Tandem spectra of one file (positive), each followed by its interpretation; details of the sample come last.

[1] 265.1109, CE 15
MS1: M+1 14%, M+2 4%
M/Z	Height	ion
119.052	6	C5H11OS+ loss of C7H6N4
122.071	100	C6H8N3+ loss of C6H9NOS
123.081	15	C8H11O+ loss of C4H6N4S
144.048	70	C6H10NOS+ loss of C6H7N3
145.976	10
146.044	7
147.991	27
149.988	7
163.970	10
207.830	7
Call: The ion is C12H17N4OS+. Retention 8.1 min.

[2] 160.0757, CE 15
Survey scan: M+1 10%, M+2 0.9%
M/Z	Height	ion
103.056	21
104.049	23	C7H6N+ loss of C3H4O
115.054	100	C9H7+ loss of CH3NO
116.058	31
117.059	72
118.060	22
130.066	76	C9H8N+ loss of CH2O
132.082	33	C9H10N+ loss of CO
142.066	74	C10H8N+ loss of H2O
143.060	34
Call: The ion is C10H10NO+. Retention 4.7 min.
Structure candidates for C10H9NO [M+H]+, most likely first: 8-Hydroxyquinaldine, Cc1ccc2cccc(O)c2n1 (10%); 4-aminonaphthalen-1-ol, Nc1ccc(O)c2ccccc12 (4%); 5-aminonaphthalen-1-ol, Nc1cccc2c(O)cccc12 (3%); none of these (83%)

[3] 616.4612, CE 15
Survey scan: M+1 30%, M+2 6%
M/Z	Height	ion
117.092	8	C6H13O2+
133.087	35	C6H13O3+
134.090	4
177.112	25	C8H17O4+
265.164	4	C12H25O6+
273.245	3
459.278	11	C20H43O11+ loss of C10H23N
599.434	89	C30H63O11+ loss of NH3
600.440	27
616.460	100	C30H66NO11+ (precursor)
Call: Likely formula C30H62O11 ([M+NH4]+, ion C30H66NO11+). Retention 1.4 min.
Structure candidates for C30H62O11 [M+NH4]+, most likely first: CCCCCCCCCCOCCOCCOCCOCCOCCOCCOCCOCCOCCOCCO (52%); none of these (48%)

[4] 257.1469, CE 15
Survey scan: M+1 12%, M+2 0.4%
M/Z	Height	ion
101.950	6
135.117	6	C10H15+ loss of H7N2NaO4
140.068	100	C5H11NNaO2+ loss of C5H11NO2
170.085	9
175.012	12
176.010	6
177.006	5
177.018	7
216.050	11
216.055	5
Call: The ion is C10H22N2NaO4+. This ion alone may not settle the call. Retention 7.2 min.

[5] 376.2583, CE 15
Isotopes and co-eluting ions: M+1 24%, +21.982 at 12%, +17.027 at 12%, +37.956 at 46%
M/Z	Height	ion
125.071	7	C6H9N2O+
126.055	10	C6H8NO2+
209.129	18	C11H17N2O2+ loss of C10H17NO
218.130	9	C12H16N3O+ loss of C9H18O2
275.175	11	C16H23N2O2+ loss of C5H11NO
292.201	24	C16H26N3O2+ loss of C5H8O
293.183	13
293.189	13
302.185	24	C17H24N3O2+ loss of C4H10O
376.258	100	C21H34N3O3+ (precursor)
Call: Likely formula C21H33N3O3 ([M+H]+, ion C21H34N3O3+). Retention 1.3 min.
Structure candidates for C21H33N3O3 [M+H]+, most likely first: CC(C)(C)C(=O)Nc1cc(NC(=O)C(C)(C)C)cc(NC(=O)C(C)(C)C)c1 (59%); none of these (41%)

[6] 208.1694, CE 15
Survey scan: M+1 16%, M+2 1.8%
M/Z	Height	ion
162.092	24
166.149	5
176.107	20
177.115	15
178.122	29	C11H16NO+ loss of C2H6
180.151	4
192.138	76	C12H18NO+ loss of CH4
193.145	46
193.168	7
208.170	100	C13H22NO+ (precursor)
Call: The ion is C13H22NO+. This ion alone may not settle the call. Retention 16.5 min.

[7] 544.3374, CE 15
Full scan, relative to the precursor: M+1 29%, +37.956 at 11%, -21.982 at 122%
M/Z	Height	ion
104.106	1
104.110	1
114.899	2
125.001	11	C2H6O4P+
184.074	100	C5H15NO4P+
185.076	7
485.265	2
487.276	2
526.327	2
544.342	4	C28H51NO7P+ (precursor)
Call: Likely formula C28H50NO7P ([M+H]+, ion C28H51NO7P+). Retention 3.2 min.

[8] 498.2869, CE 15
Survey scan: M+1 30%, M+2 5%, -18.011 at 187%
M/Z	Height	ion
126.022	100	C2H8NO3S+
145.100	30	C11H13+
157.101	28	C12H13+
184.073	32	C9H12O4+•
185.131	40	C14H17+
225.164	37	C17H21+
320.244	42	C16H34NO5+ loss of C10H10OS
337.251	91	C24H33O+ loss of C2H11NO5S
462.268	70	C26H40NO4S+ loss of 2 H2O
463.272	53
Call: Precursor ion composition C26H44NO6S+; no structure assigned. Retention 2.9 min.

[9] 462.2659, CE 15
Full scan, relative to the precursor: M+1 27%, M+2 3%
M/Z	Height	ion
126.022	57	C2H8NO3S+
157.102	28	C12H13+
159.117	29	C12H15+
185.132	25	C14H17+
199.149	27	C15H19+
209.133	43	C16H17+
213.163	28	C16H21+
319.241	59	C24H31+ loss of C2H9NO4S
337.252	71	C24H33O+ loss of C2H7NO3S
462.267	100	C26H40NO4S+ (precursor)
Call: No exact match. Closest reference: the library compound, CC(CCC(=O)NCCS(=O)(=O)O)C1CCC2C3CCC4CCCCC4(C)C3CC(O)C12C ([M+H-H2O]+ 466.2986), shifted by -4.0313 (-H4). That gives C26H40NO4S+. The formula is firmer than the structure. Retention 3.5 min.

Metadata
MS platform: Waters SYNAPT G2-S
